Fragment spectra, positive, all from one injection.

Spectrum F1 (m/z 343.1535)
strong (>30%): 105.033 [C7H5O+]
medium (5-30%): 77.040 105.078 106.037 106.062 163.057 163.077 164.082 210.878 215.025 217.089 251.142 [C18H19O+ (loss of C2H4O4)] 279.223 287.831 306.857
weak (<5%): 198.012 265.001
-> Ion C20H23O5+, likely [M+H]+ of C20H22O5; structure open. (p = 0.97). RT = 100 s.
Structure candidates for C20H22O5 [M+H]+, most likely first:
  43% Di(propylene glycol) dibenzoate, CC(COCC(C)OC(=O)c1ccccc1)OC(=O)c1ccccc1
  11% 2-(2-benzoyloxypropoxy)propyl benzoate, CC(COC(=O)c1ccccc1)OCC(C)OC(=O)c1ccccc1
  46% other

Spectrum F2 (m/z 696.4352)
strong (>30%): 133.085 [C6H13O3+ (piece *CCOCCOCCO)] 177.110
medium (5-30%): 89.062 90.064 105.032 [C7H5O+] 117.089 131.072 152.041 157.128 178.114 221.138 [C10H21O5+ (piece *CCOCCOCCOCCOCCO)] 276.168 308.089 [C15H16O7+•] 309.192 [C17H27NO4+•] 347.112 [C18H19O7+] 351.183 [C22H25NO3+•] 381.220 [C28H29O+] 577.219 591.583 679.409 [C30H63O16+ (loss of NH3)] 681.412 696.430 [precursor]
-> [M+NH4]+ of C30H62O16: HO-PEG15-OH, OCCOCCOCCOCCOCCOCCOCCOCCOCCOCCOCCOCCOCCOCCOCCO. (p = 0.99). RT = 223 s.
Structure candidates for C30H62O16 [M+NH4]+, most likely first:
  99% HO-PEG15-OH, OCCOCCOCCOCCOCCOCCOCCOCCOCCOCCOCCOCCOCCOCCOCCO
  1% other

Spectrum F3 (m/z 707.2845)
strong (>30%): 365.135
medium (5-30%): 131.087 [C7H12FO+] 145.063 171.100 173.134 193.097 211.109 230.152 235.152 263.141 273.146 314.275 366.135 366.197 387.714 391.118 396.144 434.266 450.513 569.652 629.865 651.082
-> Level 4: C33H36F2N10O6 | [M+H]+. RT = 308 s

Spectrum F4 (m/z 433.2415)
strong (>30%): 97.101 [C7H13+] 125.096 [C8H13O+] 189.112 [C9H17O4+] 227.126 [C12H19O4+] 245.137 [C12H21O5+]
medium (5-30%): 107.085 [C8H11+] 126.101 135.080 [C9H11O+] 153.090 [C9H13O2+] 171.102 [C9H15O3+] 228.131 246.141 415.231 [C21H35O8+ (loss of H2O)]
weak (<5%): 83.086 93.070 98.105 109.063 109.098 143.106 154.097 190.113 397.217
-> Best ion formula, uncertain: C21H37O9+. RT = 313 s

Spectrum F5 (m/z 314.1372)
strong (>30%): 105.035 149.060 [C9H9O2+]
medium (5-30%): 107.088 109.101 [C8H13+] 119.086 [C9H11+] 125.059 [C7H9O2+] 125.094 133.099 151.110 163.111 [C11H15O+] 215.070 [C13H11O3+ (loss of C5H9NO)] 227.058 [C13H9NO3+•] 245.068 [C13H11NO4+•] 249.060 263.082
weak (<5%): 150.061 213.043 231.059 243.209 245.137 261.186 280.267
-> Composition C18H20NO4+; not identified further. (p = 0.98). RT = 359 s

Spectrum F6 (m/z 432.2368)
strong (>30%): 119.085 [C9H11+] 135.081 [C9H11O+]
medium (5-30%): 107.085 [C8H11+] 108.087 136.083
weak (<5%): 81.072 85.030 105.091 [C5H13O2+] 109.060 109.102 111.049 112.042 149.091 191.052 191.100 197.112 198.067 268.118 269.228 289.026 333.168 400.173
-> Composition C24H34NO6+; not identified further. (p = 0.94). RT = 366 s

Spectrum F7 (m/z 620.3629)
strong (>30%): 189.112 [C9H17O4+] 227.127 [C12H19O4+] 397.222 [C21H33O7+] 415.230 [C21H35O8+]
medium (5-30%): 125.096 [C8H13O+] 141.085 143.106 [C8H15O2+] 153.090 [C9H13O2+] 171.102 228.106 228.132 245.140 [C15H19NO2+•] 251.090 [C13H15O5+] 305.200 337.098 [C12H19NO10+•] 365.138 381.128 398.227 416.234 549.305 [C30H45O9+ (loss of H9NO3)] 567.312 585.328 [C30H49O11+ (loss of H2O + NH3)]
-> Composition C30H54NO12+; not identified further. (p = 0.99). RT = 371 s

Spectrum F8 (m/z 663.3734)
strong (>30%): 365.135 663.375 [precursor]
medium (5-30%): 105.033 163.075 [C10H11O2+] 321.219 [C23H29O+] 339.236 357.245 366.135 367.141 383.130 384.133 523.324 541.334 645.361 [C40H48F3N2O2+ (loss of H2O)] 646.363 647.365 661.396 661.450
weak (<5%): 303.219 305.246 319.216 322.226
-> Level 4: C40H49F3N2O3 | [M+H]+. RT = 429 s

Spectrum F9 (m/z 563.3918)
strong (>30%): 383.330 [C27H43O+] 384.330
medium (5-30%): 261.110 325.195 326.204
weak (<5%): 95.084 111.118 127.041 157.097 203.190 262.108 275.225 293.212 337.209 357.246 365.318 385.329 401.334 525.339 560.382 561.340 561.393
-> Ion C33H55O7+, likely [M+H]+ of C33H54O7; structure open. (p = 0.91). RT = 465 s

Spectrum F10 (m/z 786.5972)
strong (>30%): 184.073 [C5H15NO4P+]
medium (5-30%): 146.981 309.276 599.504 600.504 724.491 782.565 783.566 784.569 786.592 [precursor]
weak (<5%): 185.076 401.299 577.512 578.517 601.513 723.490 725.495 784.485
-> Composition C44H85NO8P+; not identified further. (p = 0.99). RT = 533 s

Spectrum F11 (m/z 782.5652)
strong (>30%): 146.981 [C2H5NaO4P+] 184.073 577.517 599.498 [C37H68NaO4+] 723.492 [C39H73NaO8P+ (loss of C3H9N)] 724.497 782.565 [precursor]
medium (5-30%): 164.992 [C2H7NaO5P+] 441.236 [C21H39NaO6P+] 578.521 598.491 600.502 601.505 721.477 725.507 [C39H75NaO8P+ (loss of C3H7N)] 780.550
weak (<5%): 86.095 [C5H12N+] 309.275 467.254 505.353 597.491 722.475
-> Ion C42H82NNaO8P+, likely [M+Na]+ of C42H82NO8P; structure open. (p = 0.95). RT = 534 s

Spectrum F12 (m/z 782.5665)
strong (>30%): 146.982 [C2H5NaO4P+] 184.074 599.498 [C37H68NaO4+] 723.491 [C39H73NaO8P+ (loss of C3H9N)] 782.566 [precursor]
medium (5-30%): 133.086 164.992 [C2H7NaO5P+] 577.515 578.522 600.508 724.499 780.555
weak (<5%): 163.076 193.123 [C12H17O2+] 239.245 265.139 338.107 459.319 478.319 579.527 601.516 725.508 [C39H75NaO8P+ (loss of C3H7N)]
-> Composition C42H82NNaO8P+; not identified further. Likely class: Glycerophospholipids. (p = 1.00). RT = 568 s

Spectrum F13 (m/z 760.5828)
strong (>30%): 184.072 [C9H12O4+•] 283.262 [C18H35O2+] 307.259
medium (5-30%): 323.255 324.263 757.581 758.587 760.577 [precursor]
weak (<5%): 146.982 183.210 185.076 308.260 496.359 503.299 573.480 574.487 629.447 756.573 758.529
-> Composition C42H83NO8P+; not identified further. Likely class: Glycerophospholipids. (p = 1.00). RT = 663 s

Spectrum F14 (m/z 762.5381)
strong (>30%): 184.072 [C5H15NO4P+] 760.584
medium (5-30%): 115.075 [C6H11O2+] 117.094 157.121 [C9H17O2+] 186.122 197.116 [C11H17O3+] 281.242 291.215 298.877 309.279 [C20H37O2+] 311.290 317.241 387.233 427.790 445.293 447.300 [C27H44O3P+] 554.856 564.371 639.439 [C36H64O7P+] 759.551 759.591
-> [M+H]+ of PC O-36:7, C44H76NO7P (rule-based lipid annotation). RT = 750 s

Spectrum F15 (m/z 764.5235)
strong (>30%): 184.072 [C5H15NO4P+] 233.173 [C12H25O4+] 761.584
medium (5-30%): 99.083 117.088 157.120 159.137 [C9H19O2+] 175.132 [C9H19O3+] 177.114 186.122 215.145 267.171 [C12H28O4P+] 302.201 389.262 505.332 [C29H48NO4P+•] 621.403 663.450 [C42H64O4P+] 679.454 [C38H66NO7P+•] 760.584 762.544 762.580 764.520 [precursor]
-> Precursor ion composition C43H75NO8P+; no structure assigned. RT = 759 s

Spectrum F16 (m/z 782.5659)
strong (>30%): 146.981 [C2H5NaO4P+] 184.072 599.496 723.488 [C39H73NaO8P+ (loss of C3H9N)] 782.564 [precursor]
medium (5-30%): 97.102 [C7H13+] 164.990 185.074 577.522 [C40H67NO+•] 578.516 600.501 601.507 724.498 725.498
weak (<5%): 195.005 226.948 388.856 415.214 447.309 [C25H44NaO5+] 478.328 [C24H49NO6P+] 579.523 779.581
-> Composition C42H82NNaO8P+; not identified further. (p = 1.00). RT = 795 s

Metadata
Sample origin: Homo sapiens
Mass spectrometer: maXis
Study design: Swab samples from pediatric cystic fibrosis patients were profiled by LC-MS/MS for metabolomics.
Clinical group: pediatric cystic fibrosis
Method: maXis LC-MS/MS
Dataset: Pediatric CF samples
MassIVE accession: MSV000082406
